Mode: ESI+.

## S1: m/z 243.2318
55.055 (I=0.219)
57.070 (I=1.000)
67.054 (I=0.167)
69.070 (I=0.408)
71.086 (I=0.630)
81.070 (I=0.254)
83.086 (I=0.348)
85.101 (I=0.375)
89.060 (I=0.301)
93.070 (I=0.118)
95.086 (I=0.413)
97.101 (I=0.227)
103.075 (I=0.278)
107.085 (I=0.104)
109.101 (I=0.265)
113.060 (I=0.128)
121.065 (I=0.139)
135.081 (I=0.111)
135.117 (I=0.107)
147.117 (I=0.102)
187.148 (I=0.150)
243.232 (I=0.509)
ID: Level 3: C15H30O2 | [M+H]+ | Pentadecanoic acid or isomer | C(CCCCCCCCC)CCCCC(=O)O Lipid shorthand: FA 15:0. The spectrum does not place double bonds or branches. (Lipids and lipid-like molecules > Fatty Acyls). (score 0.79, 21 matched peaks). Retention time: 9 s.
Fragment ions: 55.055 C4H7+; 57.070 C4H9+; 67.054 C5H7+; 69.070 C5H9+; 71.086 C5H11+; 81.070 C6H9+; 83.086 C6H11+; 85.101 C6H13+; 93.070 C7H9+; 95.086 C7H11+; 97.101 C7H13+; 103.075 C5H11O2+; 243.232 precursor

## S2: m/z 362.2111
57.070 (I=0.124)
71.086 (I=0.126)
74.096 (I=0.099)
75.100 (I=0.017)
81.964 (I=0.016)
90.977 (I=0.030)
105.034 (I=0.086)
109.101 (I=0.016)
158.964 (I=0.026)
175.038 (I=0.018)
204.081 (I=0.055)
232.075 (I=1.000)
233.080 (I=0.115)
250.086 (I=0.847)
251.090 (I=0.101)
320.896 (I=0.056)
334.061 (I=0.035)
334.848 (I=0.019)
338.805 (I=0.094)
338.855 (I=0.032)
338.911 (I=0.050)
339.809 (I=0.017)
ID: Level 3: C24H27NO2 | [M+H]+ | Octocrylene or isomer | C(CC)CC(CC)COC(=O)C(C#N)=C(c1ccccc1)c1ccccc1. Class: Benzenoids / Benzene and substituted derivatives. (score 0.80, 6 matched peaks). Retention time: 40 s.
Fragment ions: 57.070 C4H9+; 71.086 C5H11+; 105.034 C7H5O+; 204.081 C15H10N+; 232.075 C16H10NO+; 250.086 C16H12NO2+

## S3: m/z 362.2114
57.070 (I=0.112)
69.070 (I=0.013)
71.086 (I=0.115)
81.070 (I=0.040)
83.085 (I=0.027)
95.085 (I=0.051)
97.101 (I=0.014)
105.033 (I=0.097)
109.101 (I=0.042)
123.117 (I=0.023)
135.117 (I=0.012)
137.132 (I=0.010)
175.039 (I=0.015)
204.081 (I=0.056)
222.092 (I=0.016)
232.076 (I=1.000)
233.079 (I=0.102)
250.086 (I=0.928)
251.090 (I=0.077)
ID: Neutral formula C24H27NO2 ([M+H]+); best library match Octocrylene, SMILES CCCCC(CC)COC(=O)C(C#N)=C(c1ccccc1)c1ccccc1. No standard was run, so an isomer is possible. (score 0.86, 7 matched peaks). Retention time: 7 s.
Fragment ions: 57.070 C4H9+; 71.086 C5H11+; 105.033 C7H5O+; 204.081 C15H10N+; 222.092 C15H12NO+; 232.076 C16H10NO+; 250.086 C16H12NO2+

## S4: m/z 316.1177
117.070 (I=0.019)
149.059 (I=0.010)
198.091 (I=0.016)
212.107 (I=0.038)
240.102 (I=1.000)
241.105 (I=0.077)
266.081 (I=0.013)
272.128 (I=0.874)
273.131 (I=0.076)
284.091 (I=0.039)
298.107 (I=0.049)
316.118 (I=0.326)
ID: Tentative composition C17H18NO5+. Confidence 0.52. Retention time: 142 s.
Fragment ions: 240.102 C15H14NO2+ (C2H4O3 lost); 272.128 C16H18NO3+ (CO2 lost); 298.107 C17H16NO4+ (H2O lost); 316.118 precursor

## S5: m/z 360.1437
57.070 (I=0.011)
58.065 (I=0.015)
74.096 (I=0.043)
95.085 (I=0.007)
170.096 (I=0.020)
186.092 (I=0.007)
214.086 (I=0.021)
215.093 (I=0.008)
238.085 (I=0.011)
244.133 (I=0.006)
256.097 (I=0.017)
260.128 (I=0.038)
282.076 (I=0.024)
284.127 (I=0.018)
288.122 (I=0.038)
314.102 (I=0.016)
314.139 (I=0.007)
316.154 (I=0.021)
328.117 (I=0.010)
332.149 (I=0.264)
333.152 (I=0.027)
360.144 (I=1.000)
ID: The ion is C19H22NO6+. Confidence 0.99. Retention time: 166 s.
Fragment ions: 57.070 C4H9+; 58.065 C3H8N+; 74.096 C4H12N+; 170.096 C12H12N+; 214.086 C13H12NO2+; 238.085 C15H12NO2+; 256.097 C15H14NO3+; 260.128 C15H18NO3+; 282.076 C16H12NO4+ (C3H10O2 lost); 284.127 C17H18NO3+ (C2H4O3 lost); 288.122 C16H18NO4+ (C3H4O2 lost); 314.102 C17H16NO5+ (C2H6O lost); 316.154 C18H22NO4+ (CO2 lost); 332.149 C18H22NO5+ (CO lost); 360.144 precursor

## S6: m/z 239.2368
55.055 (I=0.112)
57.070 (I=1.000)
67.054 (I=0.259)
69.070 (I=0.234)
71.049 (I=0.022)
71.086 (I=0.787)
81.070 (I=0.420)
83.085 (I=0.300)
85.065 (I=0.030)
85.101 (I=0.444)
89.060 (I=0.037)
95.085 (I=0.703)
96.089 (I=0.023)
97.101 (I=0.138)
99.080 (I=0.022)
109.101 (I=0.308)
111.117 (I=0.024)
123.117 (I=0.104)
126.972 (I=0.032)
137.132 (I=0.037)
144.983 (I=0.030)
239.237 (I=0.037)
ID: The ion is C16H31O+. Class: Fatty Acyls. Confidence 1.00. Retention time: 3 s.
Fragment ions: 55.055 C4H7+; 57.070 C4H9+; 67.054 C5H7+; 69.070 C5H9+; 71.086 C5H11+; 81.070 C6H9+; 83.085 C6H11+; 85.101 C6H13+; 95.085 C7H11+; 97.101 C7H13+; 109.101 C8H13+; 123.117 C9H15+; 239.237 precursor

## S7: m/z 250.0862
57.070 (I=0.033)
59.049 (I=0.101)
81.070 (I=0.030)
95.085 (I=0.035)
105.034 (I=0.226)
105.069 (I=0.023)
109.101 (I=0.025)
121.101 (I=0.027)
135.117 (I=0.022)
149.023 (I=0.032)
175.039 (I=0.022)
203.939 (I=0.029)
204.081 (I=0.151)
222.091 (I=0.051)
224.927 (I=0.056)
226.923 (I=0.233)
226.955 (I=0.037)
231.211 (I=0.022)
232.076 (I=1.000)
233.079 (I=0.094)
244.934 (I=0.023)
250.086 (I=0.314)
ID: Ion C16H12NO2+, likely [M+H]+ of C16H11NO2; structure open. Confidence 0.96. Retention time: 52 s.
Fragment ions: 105.034 C7H5O+; 204.081 C15H10N+ (CH2O2 lost); 222.091 C15H12NO+ (CO lost); 232.076 C16H10NO+ (H2O lost); 250.086 precursor

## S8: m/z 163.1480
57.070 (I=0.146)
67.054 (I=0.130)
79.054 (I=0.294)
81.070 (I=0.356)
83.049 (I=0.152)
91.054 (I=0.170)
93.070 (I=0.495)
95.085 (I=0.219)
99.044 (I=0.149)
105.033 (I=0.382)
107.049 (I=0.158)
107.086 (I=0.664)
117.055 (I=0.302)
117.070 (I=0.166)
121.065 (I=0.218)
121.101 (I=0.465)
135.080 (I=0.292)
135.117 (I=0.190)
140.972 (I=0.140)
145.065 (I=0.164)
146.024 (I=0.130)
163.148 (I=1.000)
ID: The ion is C12H19+. Confidence 1.00. Retention time: 10 s.
Fragment ions: 57.070 C4H9+; 67.054 C5H7+ (C7H12 lost); 79.054 C6H7+ (C6H12 lost); 81.070 C6H9+ (C6H10 lost); 91.054 C7H7+ (C5H12 lost); 93.070 C7H9+ (C5H10 lost); 95.085 C7H11+ (C5H8 lost); 107.086 C8H11+ (C4H8 lost); 121.101 C9H13+ (C3H6 lost); 135.117 C10H15+ (C2H4 lost); 163.148 precursor

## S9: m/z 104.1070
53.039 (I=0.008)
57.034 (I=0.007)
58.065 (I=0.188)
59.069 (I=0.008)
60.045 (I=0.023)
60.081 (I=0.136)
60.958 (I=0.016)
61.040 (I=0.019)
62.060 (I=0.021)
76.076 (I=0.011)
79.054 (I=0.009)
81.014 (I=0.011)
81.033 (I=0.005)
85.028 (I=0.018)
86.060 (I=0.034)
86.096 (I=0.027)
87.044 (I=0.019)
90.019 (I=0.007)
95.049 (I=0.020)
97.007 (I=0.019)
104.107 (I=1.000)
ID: The ion is C5H14NO+. Confidence 0.98. Retention time: 16 s.
Fragment ions: 53.039 C4H5+ (CH9NO lost); 58.065 C3H8N+ (C2H6O lost); 60.045 C2H6NO+ (C3H8 lost); 60.081 C3H10N+ (C2H4O lost); 62.060 C2H8NO+ (C3H6 lost); 76.076 C3H10NO+ (C2H4 lost); 86.096 C5H12N+ (H2O lost); 104.107 precursor

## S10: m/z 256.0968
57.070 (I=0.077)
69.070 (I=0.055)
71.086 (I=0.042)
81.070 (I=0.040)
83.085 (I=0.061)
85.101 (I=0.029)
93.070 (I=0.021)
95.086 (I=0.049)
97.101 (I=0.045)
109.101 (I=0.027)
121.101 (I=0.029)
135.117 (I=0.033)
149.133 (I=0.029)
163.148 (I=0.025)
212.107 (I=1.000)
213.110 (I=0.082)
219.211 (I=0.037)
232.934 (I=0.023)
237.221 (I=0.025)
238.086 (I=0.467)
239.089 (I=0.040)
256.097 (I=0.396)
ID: Ion C15H14NO3+, likely [M+H]+ of C15H13NO3; structure open. Confidence 0.77. Retention time: 120 s.
Fragment ions: 69.070 C5H9+; 212.107 C14H14NO+ (CO2 lost); 238.086 C15H12NO2+ (H2O lost); 256.097 precursor

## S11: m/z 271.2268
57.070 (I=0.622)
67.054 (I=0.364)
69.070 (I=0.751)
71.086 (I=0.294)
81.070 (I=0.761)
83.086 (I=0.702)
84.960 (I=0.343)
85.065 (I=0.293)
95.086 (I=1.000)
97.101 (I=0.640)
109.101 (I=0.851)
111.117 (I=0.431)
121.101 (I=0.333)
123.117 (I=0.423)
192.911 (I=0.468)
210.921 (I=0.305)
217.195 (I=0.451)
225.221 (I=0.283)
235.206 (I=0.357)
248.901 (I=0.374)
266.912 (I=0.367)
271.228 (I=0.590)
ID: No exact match. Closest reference: FA 18:2;O ([M+H]+ 297.2424), shifted by -26.0157 (-C2H2). (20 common, 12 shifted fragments) Ion C16H31O3+, neutral C16H30O3. Treat the relationship as a lead only. Retention time: 64 s.
Fragment ions: 57.070 C4H9+; 67.054 C5H7+; 69.070 C5H9+; 71.086 C5H11+; 81.070 C6H9+; 83.086 C6H11+; 85.065 C5H9O+; 95.086 C7H11+; 97.101 C7H13+; 109.101 C8H13+; 111.117 C8H15+; 121.101 C9H13+; 123.117 C9H15+; 217.195 C16H25+ (3 H2O lost); 235.206 C16H27O+ (2 H2O lost); 271.228 precursor

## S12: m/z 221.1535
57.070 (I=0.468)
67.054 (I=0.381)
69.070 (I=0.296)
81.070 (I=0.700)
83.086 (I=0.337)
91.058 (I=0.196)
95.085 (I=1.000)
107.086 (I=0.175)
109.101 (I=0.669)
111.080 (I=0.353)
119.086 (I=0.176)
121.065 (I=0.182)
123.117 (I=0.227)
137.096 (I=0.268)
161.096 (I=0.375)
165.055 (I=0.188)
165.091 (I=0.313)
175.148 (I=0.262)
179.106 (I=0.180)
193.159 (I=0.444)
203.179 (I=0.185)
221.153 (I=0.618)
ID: The ion is C14H21O2+. Confidence 1.00. Retention time: 7 s.
Fragment ions: 57.070 C4H9+; 67.054 C5H7+; 69.070 C5H9+; 81.070 C6H9+; 83.086 C6H11+; 95.085 C7H11+; 107.086 C8H11+; 109.101 C8H13+; 111.080 C7H11O+; 119.086 C9H11+; 121.065 C8H9O+; 123.117 C9H15+ (C5H6O2 lost); 137.096 C9H13O+ (C5H8O lost); 161.096 C11H13O+ (C3H8O lost); 165.091 C10H13O2+ (C4H8 lost); 175.148 C13H19+ (CH2O2 lost); 179.106 C11H15O2+ (C3H6 lost); 193.159 C13H21O+ (CO lost); 221.153 precursor

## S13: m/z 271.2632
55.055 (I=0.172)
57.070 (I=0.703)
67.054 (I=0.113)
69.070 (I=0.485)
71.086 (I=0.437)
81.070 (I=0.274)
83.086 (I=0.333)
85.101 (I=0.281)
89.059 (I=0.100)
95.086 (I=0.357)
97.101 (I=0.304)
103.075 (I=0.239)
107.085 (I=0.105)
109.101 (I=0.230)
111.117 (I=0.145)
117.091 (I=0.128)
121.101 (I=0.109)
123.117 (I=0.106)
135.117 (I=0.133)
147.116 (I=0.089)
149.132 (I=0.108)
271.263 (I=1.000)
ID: Ion C17H35O2+, likely [M+H]+ of C17H34O2; structure open. Class: Fatty Acyls. Confidence 0.96. Retention time: 7 s.
Fragment ions: 55.055 C4H7+; 57.070 C4H9+; 67.054 C5H7+; 69.070 C5H9+; 71.086 C5H11+; 81.070 C6H9+; 83.086 C6H11+; 85.101 C6H13+; 95.086 C7H11+; 97.101 C7H13+; 103.075 C5H11O2+; 107.085 C8H11+; 109.101 C8H13+; 111.117 C8H15+; 117.091 C6H13O2+; 121.101 C9H13+; 123.117 C9H15+; 135.117 C10H15+; 149.132 C11H17+; 271.263 precursor
Ranked candidates for C17H34O2 [M+H]+: Methyl hexadecanoate, CCCCCCCCCCCCCCCC(=O)OC: 0.37; other: 0.63

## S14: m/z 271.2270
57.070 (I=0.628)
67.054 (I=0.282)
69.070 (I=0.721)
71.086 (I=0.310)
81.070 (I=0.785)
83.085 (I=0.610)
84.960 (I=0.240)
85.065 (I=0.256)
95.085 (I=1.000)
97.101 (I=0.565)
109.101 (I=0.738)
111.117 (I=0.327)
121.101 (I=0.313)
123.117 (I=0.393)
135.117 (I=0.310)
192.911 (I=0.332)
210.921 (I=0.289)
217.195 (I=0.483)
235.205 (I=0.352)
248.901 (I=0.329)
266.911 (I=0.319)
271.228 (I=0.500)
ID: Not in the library, but it fragments like 8-hydroxy-8-(3-octyloxiran-2-yl)octanoic acid (CCCCCCCCC1OC1C(O)CCCCCCC(=O)O) offset by -44.0262 = -C2H4O. (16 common, 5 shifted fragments) That gives C16H30O3 ([M+H]+). The link is tentative. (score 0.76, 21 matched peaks). Retention time: 85 s.
Fragment ions: 57.070 C4H9+; 67.054 C5H7+; 69.070 C5H9+; 71.086 C5H11+; 81.070 C6H9+; 83.085 C6H11+; 95.085 C7H11+; 97.101 C7H13+; 109.101 C8H13+; 111.117 C8H15+; 121.101 C9H13+; 123.117 C9H15+; 135.117 C10H15+; 217.195 C16H25+ (3 H2O lost); 235.205 C16H27O+ (2 H2O lost); 271.228 precursor

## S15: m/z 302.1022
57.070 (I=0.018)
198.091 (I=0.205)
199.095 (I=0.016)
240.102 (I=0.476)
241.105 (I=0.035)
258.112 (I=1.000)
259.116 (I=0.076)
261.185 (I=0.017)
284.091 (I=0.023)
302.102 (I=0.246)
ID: Best formula C16H15NO5 as [M+H]+; not identified further. Retention time: 84 s.
Fragment ions: 198.091 C13H12NO+; 240.102 C15H14NO2+ (CH2O3 lost); 258.112 C15H16NO3+ (CO2 lost); 302.102 precursor

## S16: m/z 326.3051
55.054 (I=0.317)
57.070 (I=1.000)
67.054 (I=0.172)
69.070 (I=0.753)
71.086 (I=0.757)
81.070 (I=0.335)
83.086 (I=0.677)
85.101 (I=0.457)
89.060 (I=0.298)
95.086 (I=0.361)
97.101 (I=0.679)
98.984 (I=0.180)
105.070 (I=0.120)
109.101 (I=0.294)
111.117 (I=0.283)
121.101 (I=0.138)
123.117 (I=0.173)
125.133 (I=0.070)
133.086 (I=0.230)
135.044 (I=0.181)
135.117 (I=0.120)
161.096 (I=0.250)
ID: The ion is C20H40NO2+. Confidence 0.99. Retention time: 11 s.
Fragment ions: 55.054 C4H7+; 57.070 C4H9+; 67.054 C5H7+; 69.070 C5H9+; 71.086 C5H11+; 81.070 C6H9+; 83.086 C6H11+; 85.101 C6H13+; 95.086 C7H11+; 97.101 C7H13+; 105.070 C8H9+; 109.101 C8H13+; 111.117 C8H15+; 121.101 C9H13+; 123.117 C9H15+; 125.133 C9H17+; 135.117 C10H15+

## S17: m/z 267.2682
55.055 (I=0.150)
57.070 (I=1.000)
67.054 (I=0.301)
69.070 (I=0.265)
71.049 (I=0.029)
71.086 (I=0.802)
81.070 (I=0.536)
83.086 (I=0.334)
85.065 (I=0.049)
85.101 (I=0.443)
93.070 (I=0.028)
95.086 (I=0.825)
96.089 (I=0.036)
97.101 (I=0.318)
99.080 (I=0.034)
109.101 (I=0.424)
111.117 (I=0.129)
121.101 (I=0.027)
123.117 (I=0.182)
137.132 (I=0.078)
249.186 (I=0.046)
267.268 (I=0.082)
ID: The ion is C18H35O+. Confidence 1.00. Retention time: 3 s.
Fragment ions: 55.055 C4H7+; 57.070 C4H9+; 67.054 C5H7+; 69.070 C5H9+; 71.086 C5H11+; 81.070 C6H9+; 83.086 C6H11+; 85.065 C5H9O+; 85.101 C6H13+; 95.086 C7H11+; 97.101 C7H13+; 109.101 C8H13+; 111.117 C8H15+; 123.117 C9H15+; 137.132 C10H17+; 267.268 precursor
Ranked candidates for C18H34O [M+H]+: octadec-1-yn-3-ol, C#CC(O)CCCCCCCCCCCCCCC: 0.05; octadec-1-en-5-one, C=CCCC(=O)CCCCCCCCCCCCC: 0.05; octadec-17-en-6-one, C=CCCCCCCCCCCC(=O)CCCCC: 0.04; other: 0.86

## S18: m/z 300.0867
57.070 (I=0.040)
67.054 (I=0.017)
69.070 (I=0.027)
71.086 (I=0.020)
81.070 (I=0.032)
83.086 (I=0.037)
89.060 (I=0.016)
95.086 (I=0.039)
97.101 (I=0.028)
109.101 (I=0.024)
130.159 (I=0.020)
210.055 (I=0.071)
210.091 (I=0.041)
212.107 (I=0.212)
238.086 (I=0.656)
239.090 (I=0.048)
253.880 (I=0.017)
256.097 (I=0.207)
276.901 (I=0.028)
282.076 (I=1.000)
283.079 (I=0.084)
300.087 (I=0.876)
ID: Ion C16H14NO5+, likely [M+H]+ of C16H13NO5; structure open. Confidence 0.90. Retention time: 46 s.
Fragment ions: 210.055 C13H8NO2+ (C3H6O3 lost); 210.091 C14H12NO+ (C2H2O4 lost); 212.107 C14H14NO+ (C2O4 lost); 238.086 C15H12NO2+ (CH2O3 lost); 256.097 C15H14NO3+ (CO2 lost); 282.076 C16H12NO4+ (H2O lost); 300.087 precursor

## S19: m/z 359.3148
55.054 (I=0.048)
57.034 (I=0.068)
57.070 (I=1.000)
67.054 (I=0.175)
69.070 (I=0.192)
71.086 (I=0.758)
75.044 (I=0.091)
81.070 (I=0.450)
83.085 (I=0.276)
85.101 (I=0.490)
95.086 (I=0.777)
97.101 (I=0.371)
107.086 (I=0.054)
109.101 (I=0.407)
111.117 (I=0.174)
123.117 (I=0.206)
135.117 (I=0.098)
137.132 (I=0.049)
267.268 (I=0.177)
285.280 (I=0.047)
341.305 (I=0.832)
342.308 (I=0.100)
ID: Ion C21H43O4+, likely [M+H]+ of C21H42O4; structure open. Class: Glycerolipids. Confidence 0.99. Retention time: 9 s.
Fragment ions: 55.054 C4H7+; 57.034 C3H5O+; 57.070 C4H9+; 67.054 C5H7+; 69.070 C5H9+; 71.086 C5H11+; 75.044 C3H7O2+; 81.070 C6H9+; 83.085 C6H11+; 85.101 C6H13+; 95.086 C7H11+; 97.101 C7H13+; 107.086 C8H11+; 109.101 C8H13+; 111.117 C8H15+; 123.117 C9H15+; 135.117 C10H15+; 137.132 C10H17+; 267.268 C18H35O+ (C3H8O3 lost); 285.280 C18H37O2+ (C3H6O2 lost); 341.305 C21H41O3+ (H2O lost)

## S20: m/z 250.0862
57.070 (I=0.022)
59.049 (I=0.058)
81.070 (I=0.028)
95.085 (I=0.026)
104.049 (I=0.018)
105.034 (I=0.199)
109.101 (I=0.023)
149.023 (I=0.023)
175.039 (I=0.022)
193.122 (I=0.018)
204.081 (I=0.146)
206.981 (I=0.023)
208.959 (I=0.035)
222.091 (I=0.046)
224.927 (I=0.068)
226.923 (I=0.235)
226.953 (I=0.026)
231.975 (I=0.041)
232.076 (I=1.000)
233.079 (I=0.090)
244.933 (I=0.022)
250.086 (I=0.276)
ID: Ion C16H12NO2+, likely [M+H]+ of C16H11NO2; structure open. Confidence 0.96. Retention time: 20 s.
Fragment ions: 105.034 C7H5O+; 204.081 C15H10N+ (CH2O2 lost); 222.091 C15H12NO+ (CO lost); 232.076 C16H10NO+ (H2O lost); 250.086 precursor

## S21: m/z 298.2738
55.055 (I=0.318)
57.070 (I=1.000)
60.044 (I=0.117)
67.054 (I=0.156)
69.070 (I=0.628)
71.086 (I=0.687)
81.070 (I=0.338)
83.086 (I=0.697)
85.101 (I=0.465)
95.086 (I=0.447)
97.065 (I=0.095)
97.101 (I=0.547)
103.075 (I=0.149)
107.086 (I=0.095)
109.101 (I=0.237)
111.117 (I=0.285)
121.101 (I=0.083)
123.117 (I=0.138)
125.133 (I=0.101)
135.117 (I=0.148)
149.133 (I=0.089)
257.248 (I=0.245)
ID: The ion is C18H36NO2+. Confidence 1.00. Retention time: 7 s.
Fragment ions: 55.055 C4H7+; 57.070 C4H9+; 60.044 C2H6NO+; 67.054 C5H7+; 69.070 C5H9+; 71.086 C5H11+; 81.070 C6H9+; 83.086 C6H11+; 85.101 C6H13+; 95.086 C7H11+; 97.065 C6H9O+; 97.101 C7H13+; 103.075 C5H11O2+; 107.086 C8H11+; 109.101 C8H13+; 111.117 C8H15+; 121.101 C9H13+; 123.117 C9H15+; 125.133 C9H17+; 135.117 C10H15+; 149.133 C11H17+; 257.248 C16H33O2+ (C2H3N lost)

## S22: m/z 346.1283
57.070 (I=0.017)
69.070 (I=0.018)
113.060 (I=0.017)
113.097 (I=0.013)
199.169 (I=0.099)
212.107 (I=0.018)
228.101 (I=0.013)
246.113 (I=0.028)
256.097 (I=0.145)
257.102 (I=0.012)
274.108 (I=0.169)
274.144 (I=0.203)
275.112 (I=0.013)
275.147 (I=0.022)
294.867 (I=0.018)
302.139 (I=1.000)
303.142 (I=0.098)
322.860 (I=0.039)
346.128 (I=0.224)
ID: The ion is C18H20NO6+. Confidence 0.97. Retention time: 73 s.
Fragment ions: 256.097 C15H14NO3+ (C3H6O3 lost); 274.108 C15H16NO4+ (C3H4O2 lost); 274.144 C16H20NO3+ (C2O3 lost); 302.139 C17H20NO4+ (CO2 lost); 346.128 precursor

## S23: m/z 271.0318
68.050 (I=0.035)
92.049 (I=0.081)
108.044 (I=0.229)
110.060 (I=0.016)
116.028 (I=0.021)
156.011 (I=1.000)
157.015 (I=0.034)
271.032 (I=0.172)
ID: [M+H]+ of sulfamethizole (C9H10N4O2S2); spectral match. Cc1nnc(NS(=O)(=O)c2ccc(N)cc2)s1. (Benzene and substituted derivatives). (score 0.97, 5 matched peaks). Retention time: 165 s.
Fragment ions: 92.049 C6H6N+; 108.044 C6H6NO+; 110.060 C6H8NO+; 116.028 C3H6N3S+; 156.011 C6H6NO2S+; 271.032 precursor

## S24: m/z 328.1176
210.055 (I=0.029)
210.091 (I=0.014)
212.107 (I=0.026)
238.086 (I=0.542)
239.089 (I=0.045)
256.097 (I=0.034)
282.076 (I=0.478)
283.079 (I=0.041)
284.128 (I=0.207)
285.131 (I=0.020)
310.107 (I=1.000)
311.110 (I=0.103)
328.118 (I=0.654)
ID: Ion C18H18NO5+, likely [M+H]+ of C18H17NO5; structure open. Confidence 0.98. Retention time: 156 s.
Fragment ions: 238.086 C15H12NO2+ (C3H6O3 lost); 282.076 C16H12NO4+ (C2H6O lost); 284.128 C17H18NO3+ (CO2 lost); 310.107 C18H16NO4+ (H2O lost); 328.118 precursor

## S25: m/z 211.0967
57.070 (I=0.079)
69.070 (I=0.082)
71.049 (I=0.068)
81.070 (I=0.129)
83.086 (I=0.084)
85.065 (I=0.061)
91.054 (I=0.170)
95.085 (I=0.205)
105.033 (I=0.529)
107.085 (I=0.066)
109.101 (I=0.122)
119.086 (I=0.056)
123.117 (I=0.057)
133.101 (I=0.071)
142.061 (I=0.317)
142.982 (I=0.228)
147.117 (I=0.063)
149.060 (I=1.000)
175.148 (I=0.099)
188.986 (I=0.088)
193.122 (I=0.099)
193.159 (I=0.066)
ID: Ion C11H15O4+, likely [M+H]+ of C11H14O4; structure open. Confidence 0.97. Retention time: 120 s.
Fragment ions: 57.070 C4H9+; 69.070 C5H9+; 71.049 C4H7O+; 81.070 C6H9+; 83.086 C6H11+; 85.065 C5H9O+; 91.054 C7H7+; 95.085 C7H11+; 105.033 C7H5O+; 107.085 C8H11+; 109.101 C8H13+; 119.086 C9H11+ (C2H4O4 lost); 123.117 C9H15+ (C2O4 lost); 133.101 C10H13+ (CH2O4 lost); 149.060 C9H9O2+ (C2H6O2 lost)
Ranked candidates for C11H14O4 [M+H]+: 2-(2-Hydroxyethoxy)ethyl benzoate, O=C(OCCOCCO)c1ccccc1: 0.45; other: 0.55

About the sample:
MS platform: Q Exactive
Method: C18 positive ESI Q Exactive Plus
Run type: standard
Data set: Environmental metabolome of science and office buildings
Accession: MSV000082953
